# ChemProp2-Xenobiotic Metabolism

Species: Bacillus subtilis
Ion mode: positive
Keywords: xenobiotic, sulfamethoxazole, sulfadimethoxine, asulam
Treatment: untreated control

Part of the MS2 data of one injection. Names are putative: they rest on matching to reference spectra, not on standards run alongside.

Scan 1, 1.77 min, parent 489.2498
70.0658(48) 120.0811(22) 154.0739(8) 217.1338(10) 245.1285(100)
Composition C28H33N4O4+; not identified further. Class: Carboxylic acids and derivatives. (p = 1.00).
Fragment ions: 70.0658 C4H8N+ | 120.0811 C8H10N+ | 217.1338 C13H17N2O+ | 245.1285 C14H17N2O2+

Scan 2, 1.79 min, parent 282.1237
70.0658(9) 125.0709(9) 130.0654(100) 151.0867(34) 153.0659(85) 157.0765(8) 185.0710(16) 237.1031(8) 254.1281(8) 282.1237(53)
Likely formula C16H15N3O2 ([M+H]+, ion C16H16N3O2+). (p = 0.93).
Fragment ions: 70.0658 C4H8N+ | 125.0709 C6H9N2O+ | 130.0654 C9H8N+ | 151.0867 C8H11N2O+ | 153.0659 C7H9N2O2+ | 157.0765 C10H9N2+ | 185.0710 C11H9N2O+ loss of C5H7NO | 237.1031 C15H13N2O+ loss of CH3NO | 282.1237 C16H16N3O2+ (precursor)
Possible structures for C16H15N3O2 [M+H]+ (probability): O=C1NC(=Cc2c[nH]c3ccccc23)C(=O)N2CCCC12, p=43% | something else, p=57%

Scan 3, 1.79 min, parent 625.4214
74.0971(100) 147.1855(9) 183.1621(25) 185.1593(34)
No confident match or formula.

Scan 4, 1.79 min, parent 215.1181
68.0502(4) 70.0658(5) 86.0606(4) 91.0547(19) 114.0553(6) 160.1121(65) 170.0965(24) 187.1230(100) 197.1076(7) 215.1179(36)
Composition C13H15N2O+; not identified further. (p = 0.97).
Fragment ions: 68.0502 C4H6N+ | 70.0658 C4H8N+ | 86.0606 C4H8NO+ | 91.0547 C7H7+ | 160.1121 C11H14N+ loss of C2HNO | 170.0965 C12H12N+ loss of CH3NO | 187.1230 C12H15N2+ loss of CO | 197.1076 C13H13N2+ loss of H2O | 215.1179 C13H15N2O+ (precursor)

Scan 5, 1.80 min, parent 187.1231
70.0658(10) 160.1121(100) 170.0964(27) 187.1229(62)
Composition C12H15N2+; not identified further. (p = 1.00).
Fragment ions: 70.0658 C4H8N+ | 160.1121 C11H14N+ loss of HCN | 170.0964 C12H12N+ loss of NH3 | 187.1229 C12H15N2+ (precursor)

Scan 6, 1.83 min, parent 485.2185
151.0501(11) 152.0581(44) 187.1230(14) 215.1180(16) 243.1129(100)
Composition C28H29N4O4+; not identified further. (p = 0.92).
Fragment ions: 151.0501 C7H7N2O2+ | 152.0581 C7H8N2O2+• | 187.1230 C12H15N2+ | 215.1180 C13H15N2O+ | 243.1129 C14H15N2O2+

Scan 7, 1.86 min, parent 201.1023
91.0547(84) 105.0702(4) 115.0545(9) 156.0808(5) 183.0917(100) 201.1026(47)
Likely formula C12H12N2O ([M+H]+, ion C12H13N2O+). (p = 0.96).
Fragment ions: 91.0547 C7H7+ | 105.0702 C8H9+ loss of C4H4N2O | 115.0545 C9H7+ loss of C3H6N2O | 156.0808 C11H10N+ loss of CH3NO | 183.0917 C12H11N2+ loss of H2O | 201.1026 C12H13N2O+ (precursor)
Possible structures for C12H12N2O [M+H]+ (probability): 1-(1H-imidazol-5-yl)-3-phenylpropan-1-one, O=C(CCc1ccccc1)c1cnc[nH]1, p=18% | something else, p=82%

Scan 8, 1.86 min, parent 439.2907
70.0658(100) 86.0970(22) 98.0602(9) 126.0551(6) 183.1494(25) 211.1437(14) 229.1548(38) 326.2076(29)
Likely formula C22H38N4O5 ([M+H]+, ion C22H39N4O5+). Class: Polypeptides. (p = 1.00).
Fragment ions: 70.0658 C4H8N+ | 86.0970 C5H12N+ | 98.0602 C5H8NO+ | 126.0551 C6H8NO2+ | 183.1494 C10H19N2O+ | 211.1437 C11H19N2O2+ | 229.1548 C11H21N2O3+ | 326.2076 C16H28N3O4+
Possible structures for C22H38N4O5 [M+H]+ (probability): CC(C)CC(N)C(=O)N1CCCC1C(=O)N1CCCC1C(=O)NC(CC(C)C)C(=O)O, p=4% | CCC(C)C(NC(=O)C1CCCN1C(=O)C1CCCN1C(=O)C(N)CC(C)C)C(=O)O (in silico), p=4% | CCC(C)C(N)C(=O)N1CCCC1C(=O)N1CCCC1C(=O)NC(C(=O)O)C(C)CC (in silico), p=3% | CCC(C)C(N)C(=O)N1CCCC1C(=O)N1CCCC1C(=O)NC(CC(C)C)C(=O)O (in silico), p=3% | something else, p=86%

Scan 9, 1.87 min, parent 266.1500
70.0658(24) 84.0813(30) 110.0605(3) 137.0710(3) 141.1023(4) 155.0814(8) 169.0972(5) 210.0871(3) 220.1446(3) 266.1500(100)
Composition C13H20N3O3+; not identified further. (p = 0.98).
Fragment ions: 70.0658 C4H8N+ | 84.0813 C5H10N+ | 110.0605 C6H8NO+ | 137.0710 C7H9N2O+ | 141.1023 C7H13N2O+ | 155.0814 C7H11N2O2+ | 169.0972 C8H13N2O2+ loss of C5H7NO | 210.0871 C9H12N3O3+ loss of C4H8 | 220.1446 C12H18N3O+ loss of CH2O2 | 266.1500 C13H20N3O3+ (precursor)

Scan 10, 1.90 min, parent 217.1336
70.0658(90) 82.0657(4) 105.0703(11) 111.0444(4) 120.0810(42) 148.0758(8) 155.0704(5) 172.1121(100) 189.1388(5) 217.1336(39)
Composition C13H17N2O+; not identified further. Possibly formed in the source. (p = 1.00).
Fragment ions: 70.0658 C4H8N+ | 82.0657 C5H8N+ | 105.0703 C8H9+ | 120.0810 C8H10N+ loss of C5H7NO | 148.0758 C9H10NO+ loss of C4H7N | 172.1121 C12H14N+ loss of CH3NO | 189.1388 C12H17N2+ loss of CO | 217.1336 C13H17N2O+ (precursor)

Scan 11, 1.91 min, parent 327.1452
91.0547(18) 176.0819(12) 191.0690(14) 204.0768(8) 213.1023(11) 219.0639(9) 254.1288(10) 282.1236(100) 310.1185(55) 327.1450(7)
Likely formula C17H18N4O3 ([M+H]+, ion C17H19N4O3+). (p = 0.98).
Fragment ions: 91.0547 C7H7+ | 176.0819 C9H10N3O+ | 191.0690 C9H9N3O2+• | 204.0768 C10H10N3O2+ | 213.1023 C13H13N2O+ | 254.1288 C15H16N3O+ loss of C2H3NO2 | 282.1236 C16H16N3O2+ loss of CH3NO | 310.1185 C17H16N3O3+ loss of NH3 | 327.1450 C17H19N4O3+ (precursor)

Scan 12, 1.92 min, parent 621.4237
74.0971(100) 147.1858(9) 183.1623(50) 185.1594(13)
No confident match or formula.

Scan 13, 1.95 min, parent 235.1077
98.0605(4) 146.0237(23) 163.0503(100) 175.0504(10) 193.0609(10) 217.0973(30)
Likely formula C12H14N2O3 ([M+H]+, ion C12H15N2O3+). Class: Diazanaphthalenes. (p = 0.98).
Fragment ions: 98.0605 C5H8NO+ | 163.0503 C8H7N2O2+ loss of C4H8O | 175.0504 C9H7N2O2+ loss of C3H8O | 193.0609 C9H9N2O3+ loss of C3H6 | 217.0973 C12H13N2O2+ loss of H2O
Possible structures for C12H14N2O3 [M+H]+ (probability): 3-(3-hydroxy-2-methylpropyl)-1H-quinazoline-2,4-dione, CC(CO)Cn1c(=O)[nH]c2ccccc2c1=O, p=13% | something else, p=87%

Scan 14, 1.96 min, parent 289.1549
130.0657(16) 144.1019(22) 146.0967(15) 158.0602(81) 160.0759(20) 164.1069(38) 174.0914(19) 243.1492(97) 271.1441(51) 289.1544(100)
Likely formula C16H20N2O3 ([M+H]+, ion C16H21N2O3+). (p = 0.92).
Fragment ions: 130.0657 C9H8N+ | 144.1019 C7H14NO2+ | 146.0967 C10H12N+ | 158.0602 C10H8NO+ | 160.0759 C10H10NO+ | 164.1069 C10H14NO+ | 174.0914 C11H12NO+ | 243.1492 C15H19N2O+ loss of CH2O2 | 271.1441 C16H19N2O2+ loss of H2O | 289.1544 C16H21N2O3+ (precursor)

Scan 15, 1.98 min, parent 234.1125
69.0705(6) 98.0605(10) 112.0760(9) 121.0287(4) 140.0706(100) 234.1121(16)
Likely formula C13H15NO3 ([M+H]+, ion C13H16NO3+). (p = 0.86).
Fragment ions: 69.0705 C5H9+ | 98.0605 C5H8NO+ | 112.0760 C6H10NO+ | 121.0287 C7H5O2+ | 140.0706 C7H10NO2+ loss of C6H6O | 234.1121 C13H16NO3+ (precursor)

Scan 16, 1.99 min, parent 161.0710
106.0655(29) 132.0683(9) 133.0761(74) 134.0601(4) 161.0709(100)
Likely formula C9H8N2O ([M+H]+, ion C9H9N2O+). (p = 1.00).
Fragment ions: 106.0655 C7H8N+ loss of C2HNO | 132.0683 C8H8N2+• | 133.0761 C8H9N2+ loss of CO | 134.0601 C8H8NO+ loss of HCN | 161.0709 C9H9N2O+ (precursor)
Possible structures for C9H8N2O [M+H]+ (probability): N-(1H-indol-3-yl)formamide, O=CNc1c[nH]c2ccccc12, p=20% | 4-(1,3-oxazol-5-yl)aniline, Nc1ccc(-c2cnco2)cc1, p=4% | something else, p=76%

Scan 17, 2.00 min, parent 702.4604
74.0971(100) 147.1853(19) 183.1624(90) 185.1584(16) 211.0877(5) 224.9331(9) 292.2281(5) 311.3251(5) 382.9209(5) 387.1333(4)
No confident match or formula.

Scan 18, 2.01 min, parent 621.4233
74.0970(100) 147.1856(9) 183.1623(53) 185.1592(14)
Unknown.

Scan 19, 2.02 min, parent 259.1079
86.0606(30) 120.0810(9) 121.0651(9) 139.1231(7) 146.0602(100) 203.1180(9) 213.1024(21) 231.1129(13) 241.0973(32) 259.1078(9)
Composition C14H15N2O3+; not identified further. (p = 1.00).
Fragment ions: 86.0606 C4H8NO+ | 120.0810 C8H10N+ | 121.0651 C8H9O+ | 146.0602 C9H8NO+ | 203.1180 C12H15N2O+ loss of C2O2 | 213.1024 C13H13N2O+ loss of CH2O2 | 231.1129 C13H15N2O2+ loss of CO | 241.0973 C14H13N2O2+ loss of H2O | 259.1078 C14H15N2O3+ (precursor)

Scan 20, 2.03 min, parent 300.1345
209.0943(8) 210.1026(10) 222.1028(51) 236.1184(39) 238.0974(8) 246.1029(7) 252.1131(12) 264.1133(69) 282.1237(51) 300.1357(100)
Likely formula C16H17N3O3 ([M+H]+, ion C16H18N3O3+). (p = 0.96).
Fragment ions: 209.0943 C13H11N3+• | 210.1026 C13H12N3+ loss of C3H6O3 | 222.1028 C14H12N3+ loss of C2H6O3 | 236.1184 C15H14N3+ loss of CH2O2 + H2O | 238.0974 C14H12N3O+ loss of C2H6O2 | 246.1029 C16H12N3+ loss of 3 H2O | 252.1131 C15H14N3O+ loss of CH4O2 | 264.1133 C16H14N3O+ loss of 2 H2O | 282.1237 C16H16N3O2+ loss of H2O | 300.1357 C16H18N3O3+ (precursor)

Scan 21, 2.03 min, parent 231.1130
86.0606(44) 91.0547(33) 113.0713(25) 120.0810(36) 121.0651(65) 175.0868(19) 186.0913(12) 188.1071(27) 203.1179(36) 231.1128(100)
Composition C13H15N2O2+; not identified further. (p = 0.99).
Fragment ions: 86.0606 C4H8NO+ | 91.0547 C7H7+ | 113.0713 C5H9N2O+ | 120.0810 C8H10N+ | 121.0651 C8H9O+ | 175.0868 C10H11N2O+ loss of C3H4O | 186.0913 C12H12NO+ loss of CH3NO | 188.1071 C12H14NO+ loss of HNCO | 203.1179 C12H15N2O+ loss of CO | 231.1128 C13H15N2O2+ (precursor)

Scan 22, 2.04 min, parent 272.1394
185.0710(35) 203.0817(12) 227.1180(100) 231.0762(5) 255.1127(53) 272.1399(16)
Best ion formula, uncertain: C15H18N3O2+. (p = 0.69).
Fragment ions: 185.0710 C11H9N2O+ loss of C4H9NO | 203.0817 C11H11N2O2+ loss of C4H7N | 227.1180 C14H15N2O+ loss of CH3NO | 255.1127 C15H15N2O2+ loss of NH3 | 272.1399 C15H18N3O2+ (precursor)
Possible structures for C15H17N3O2 [M+H]+ (probability): O=C(Cc1c[nH]c2ccccc12)NC(=O)C1CCCN1 (in silico), p=19% | something else, p=81%

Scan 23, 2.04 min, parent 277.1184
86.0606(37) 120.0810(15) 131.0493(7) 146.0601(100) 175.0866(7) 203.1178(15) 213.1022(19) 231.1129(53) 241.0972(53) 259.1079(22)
Likely formula C14H16N2O4 ([M+H]+, ion C14H17N2O4+). (p = 0.96).
Fragment ions: 86.0606 C4H8NO+ | 120.0810 C8H10N+ | 131.0493 C9H7O+ | 146.0601 C9H8NO+ | 175.0866 C10H11N2O+ | 203.1178 C12H15N2O+ loss of C2H2O3 | 213.1022 C13H13N2O+ loss of CH2O2 + H2O | 231.1129 C13H15N2O2+ loss of CH2O2 | 241.0972 C14H13N2O2+ loss of 2 H2O | 259.1079 C14H15N2O3+ loss of H2O
Possible structures for C14H16N2O4 [M+H]+ (probability): O=C(O)CCCN1C(=O)NC(Cc2ccccc2)C1=O (in silico), p=12% | something else, p=88%

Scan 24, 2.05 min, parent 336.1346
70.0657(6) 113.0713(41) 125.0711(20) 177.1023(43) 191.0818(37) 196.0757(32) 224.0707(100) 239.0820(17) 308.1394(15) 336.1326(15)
Composition C19H18N3O3+; not identified further. (p = 0.93).
Fragment ions: 70.0657 C4H8N+ | 113.0713 C5H9N2O+ | 125.0711 C6H9N2O+ | 177.1023 C10H13N2O+ | 191.0818 C10H11N2O2+ | 196.0757 C13H10NO+ | 224.0707 C14H10NO2+ | 239.0820 C14H11N2O2+ loss of C5H7NO | 308.1394 C18H18N3O2+ loss of CO | 336.1326 C19H18N3O3+ (precursor)

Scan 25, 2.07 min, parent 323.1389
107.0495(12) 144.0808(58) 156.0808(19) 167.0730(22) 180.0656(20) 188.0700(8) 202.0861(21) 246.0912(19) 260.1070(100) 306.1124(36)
Likely formula C19H18N2O3 ([M+H]+, ion C19H19N2O3+). (p = 0.87).
Fragment ions: 107.0495 C7H7O+ | 144.0808 C10H10N+ | 156.0808 C11H10N+ | 167.0730 C12H9N+• | 180.0656 C9H10NO3+ | 202.0861 C12H12NO2+ | 246.0912 C17H12NO+ loss of C2H7NO2 | 260.1070 C18H14NO+ loss of CH5NO2 | 306.1124 C19H16NO3+ loss of NH3

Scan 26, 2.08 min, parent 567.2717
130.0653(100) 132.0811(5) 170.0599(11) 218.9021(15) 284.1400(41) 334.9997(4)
Composition C32H35N6O4+; not identified further. Class: Carboxylic acids and derivatives. (p = 1.00).
Fragment ions: 130.0653 C9H8N+ | 132.0811 C9H10N+ | 170.0599 C11H8NO+ | 284.1400 C16H18N3O2+
Possible structures for C16H17N3O2 [2M+H]+ (probability): cyclo(L-Trp-L-Pro), O=C1NC(Cc2c[nH]c3ccccc23)C(=O)N2CCCC12, p=30% | something else, p=70%

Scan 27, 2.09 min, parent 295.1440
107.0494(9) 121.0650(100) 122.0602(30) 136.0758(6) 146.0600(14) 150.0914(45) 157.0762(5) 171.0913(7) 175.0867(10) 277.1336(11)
Likely formula C18H18N2O2 ([M+H]+, ion C18H19N2O2+). (p = 0.94).
Fragment ions: 107.0494 C7H7O+ | 121.0650 C8H9O+ | 122.0602 C7H8NO+ | 136.0758 C8H10NO+ | 146.0600 C9H8NO+ | 150.0914 C9H12NO+ | 157.0762 C10H9N2+ | 171.0913 C11H11N2+ | 175.0867 C10H11N2O+ | 277.1336 C18H17N2O+ loss of H2O
Possible structures for C18H18N2O2 [M+H]+ (probability): O=C(CNCCc1ccc(O)cc1)c1c[nH]c2ccccc12 (in silico), p=22% | something else, p=78%

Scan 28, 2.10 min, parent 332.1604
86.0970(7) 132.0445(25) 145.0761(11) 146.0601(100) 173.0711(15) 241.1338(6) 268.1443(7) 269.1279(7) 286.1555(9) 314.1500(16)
Likely formula C17H21N3O4 ([M+H]+, ion C17H22N3O4+). (p = 0.98).
Fragment ions: 86.0970 C5H12N+ | 132.0445 C8H6NO+ | 145.0761 C9H9N2+ | 146.0601 C9H8NO+ | 173.0711 C10H9N2O+ | 241.1338 C15H17N2O+ loss of C2H5NO3 | 268.1443 C16H18N3O+ loss of CH2O2 + H2O | 286.1555 C16H20N3O2+ loss of CH2O2 | 314.1500 C17H20N3O3+ loss of H2O
Possible structures for C17H21N3O4 [M+H]+ (probability): CC(C)CC1NC(=O)C2CC3(O)c4ccccc4NC3ON2C1=O (in silico), p=6% | CC(C)CC1NC(=O)C2(O)CC3(O)c4ccccc4NC3N2C1=O (in silico), p=5% | something else, p=89%

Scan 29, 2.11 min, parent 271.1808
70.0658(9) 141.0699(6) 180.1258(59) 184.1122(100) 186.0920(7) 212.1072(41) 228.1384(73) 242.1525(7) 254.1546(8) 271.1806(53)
Best ion formula, uncertain: C17H23N2O+. (p = 0.88).
Fragment ions: 70.0658 C4H8N+ | 141.0699 C11H9+ | 180.1258 C10H16N2O+• | 184.1122 C13H14N+ loss of C4H9NO | 186.0920 C12H12NO+ loss of C5H11N | 212.1072 C14H14NO+ loss of C3H9N | 228.1384 C15H18NO+ loss of C2H5N | 254.1546 C17H20NO+ loss of NH3 | 271.1806 C17H23N2O+ (precursor)

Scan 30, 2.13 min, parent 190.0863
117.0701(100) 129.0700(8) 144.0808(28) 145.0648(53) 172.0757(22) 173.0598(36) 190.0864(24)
Likely formula C11H11NO2 ([M+H]+, ion C11H12NO2+). (p = 0.76).
Fragment ions: 117.0701 C9H9+ loss of C2H3NO2 | 129.0700 C10H9+ loss of CH3NO2 | 144.0808 C10H10N+ loss of CH2O2 | 145.0648 C10H9O+ loss of CH3NO | 172.0757 C11H10NO+ loss of H2O | 173.0598 C11H9O2+ loss of NH3 | 190.0864 C11H12NO2+ (precursor)

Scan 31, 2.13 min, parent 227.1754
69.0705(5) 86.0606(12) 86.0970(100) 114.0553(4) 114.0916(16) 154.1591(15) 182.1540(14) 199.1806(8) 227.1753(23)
Composition C12H23N2O2+; not identified further. Class: Carboxylic acids and derivatives. (p = 1.00).
Fragment ions: 69.0705 C5H9+ | 86.0606 C4H8NO+ | 86.0970 C5H12N+ | 114.0553 C5H8NO2+ | 114.0916 C6H12NO+ | 154.1591 C10H20N+ loss of C2H3NO2 | 182.1540 C11H20NO+ loss of CH3NO | 199.1806 C11H23N2O+ loss of CO | 227.1753 C12H23N2O2+ (precursor)

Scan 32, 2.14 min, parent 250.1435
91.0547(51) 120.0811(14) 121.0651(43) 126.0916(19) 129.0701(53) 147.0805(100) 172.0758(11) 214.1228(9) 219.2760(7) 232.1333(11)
Composition C14H20NO3+; not identified further. (p = 0.95).
Fragment ions: 91.0547 C7H7+ | 120.0811 C8H10N+ | 121.0651 C8H9O+ | 126.0916 C7H12NO+ | 129.0701 C10H9+ | 147.0805 C10H11O+ | 172.0758 C11H10NO+ loss of C3H10O2 | 214.1228 C14H16NO+ loss of 2 H2O | 232.1333 C14H18NO2+ loss of H2O

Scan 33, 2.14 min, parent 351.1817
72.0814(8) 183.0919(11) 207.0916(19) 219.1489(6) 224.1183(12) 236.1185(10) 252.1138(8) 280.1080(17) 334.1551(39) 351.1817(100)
Best ion formula, uncertain: C20H23N4O2+. (p = 0.51).
Fragment ions: 72.0814 C4H10N+ | 183.0919 C12H11N2+ | 207.0916 C14H11N2+ | 219.1489 C13H19N2O+ | 224.1183 C14H14N3+ | 236.1185 C15H14N3+ | 252.1138 C15H14N3O+ loss of C5H9NO | 280.1080 C16H14N3O2+ loss of C4H9N | 334.1551 C20H20N3O2+ loss of NH3 | 351.1817 C20H23N4O2+ (precursor)

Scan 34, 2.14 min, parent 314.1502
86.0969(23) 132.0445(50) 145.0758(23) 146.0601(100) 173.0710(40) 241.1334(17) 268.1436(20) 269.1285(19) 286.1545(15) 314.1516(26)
Composition C17H20N3O3+; not identified further. (p = 1.00).
Fragment ions: 86.0969 C5H12N+ | 132.0445 C8H6NO+ | 145.0758 C9H9N2+ | 146.0601 C9H8NO+ | 173.0710 C10H9N2O+ | 241.1334 C15H17N2O+ loss of C2H3NO2 | 269.1285 C16H17N2O2+ loss of CH3NO | 314.1516 C17H20N3O3+ (precursor)

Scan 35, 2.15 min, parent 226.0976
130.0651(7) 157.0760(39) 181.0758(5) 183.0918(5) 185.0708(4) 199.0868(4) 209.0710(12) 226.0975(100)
Likely formula C13H11N3O ([M+H]+, ion C13H12N3O+). (p = 0.99).
Fragment ions: 130.0651 C9H8N+ loss of C4H4N2O | 157.0760 C10H9N2+ loss of C3H3NO | 181.0758 C12H9N2+ loss of CH3NO | 183.0918 C12H11N2+ loss of HNCO | 185.0708 C11H9N2O+ loss of C2H3N | 199.0868 C12H11N2O+ loss of HCN | 209.0710 C13H9N2O+ loss of NH3 | 226.0975 C13H12N3O+ (precursor)
Possible structures for C13H11N3O [M+H]+ (probability): 5-[(Z)-indol-3-ylidenemethyl]-2-methyl-1H-imidazol-4-ol, Cc1nc(O)c(C=C2C=Nc3ccccc32)[nH]1, p=48% | 5-(indol-2-ylidenemethyl)-2-methyl-1H-imidazol-4-ol, Cc1nc(O)c(C=C2C=c3ccccc3=N2)[nH]1, p=17% | something else, p=35%

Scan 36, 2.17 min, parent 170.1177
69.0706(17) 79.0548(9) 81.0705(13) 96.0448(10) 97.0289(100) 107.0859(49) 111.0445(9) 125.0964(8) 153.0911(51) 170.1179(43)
Composition C9H16NO2+; not identified further. (p = 0.98).
Fragment ions: 69.0706 C5H9+ | 79.0548 C6H7+ loss of C3H9NO2 | 81.0705 C6H9+ loss of C3H7NO2 | 96.0448 C5H6NO+ loss of C4H10O | 97.0289 C5H5O2+ loss of C4H11N | 107.0859 C8H11+ loss of CH5NO2 | 111.0445 C6H7O2+ loss of C3H9N | 125.0964 C8H13O+ loss of CH3NO | 153.0911 C9H13O2+ loss of NH3 | 170.1179 C9H16NO2+ (precursor)

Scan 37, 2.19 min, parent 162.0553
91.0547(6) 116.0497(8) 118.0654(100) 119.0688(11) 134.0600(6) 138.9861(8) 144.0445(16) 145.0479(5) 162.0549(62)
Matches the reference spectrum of Indole-3-carboxylic acid. Formula C9H7NO2, ion [M+H]+, structure O=C(O)c1c[nH]c2ccccc12. (Indoles and derivatives).
Fragment ions: 91.0547 C7H7+ loss of C2HNO2 | 116.0497 C8H6N+ loss of CH2O2 | 118.0654 C8H8N+ loss of CO2 | 134.0600 C8H8NO+ loss of CO | 144.0445 C9H6NO+ loss of H2O | 162.0549 C9H8NO2+ (precursor)

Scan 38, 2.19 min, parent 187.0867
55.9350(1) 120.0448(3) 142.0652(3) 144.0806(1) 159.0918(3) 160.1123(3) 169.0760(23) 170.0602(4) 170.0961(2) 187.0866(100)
Likely formula C11H10N2O ([M+H]+, ion C11H11N2O+). (p = 0.71).
Fragment ions: 120.0448 C7H6NO+ loss of C4H5N | 142.0652 C10H8N+ loss of CH3NO | 144.0806 C10H10N+ loss of HNCO | 159.0918 C10H11N2+ loss of CO | 169.0760 C11H9N2+ loss of H2O | 170.0602 C11H8NO+ loss of NH3 | 187.0866 C11H11N2O+ (precursor)
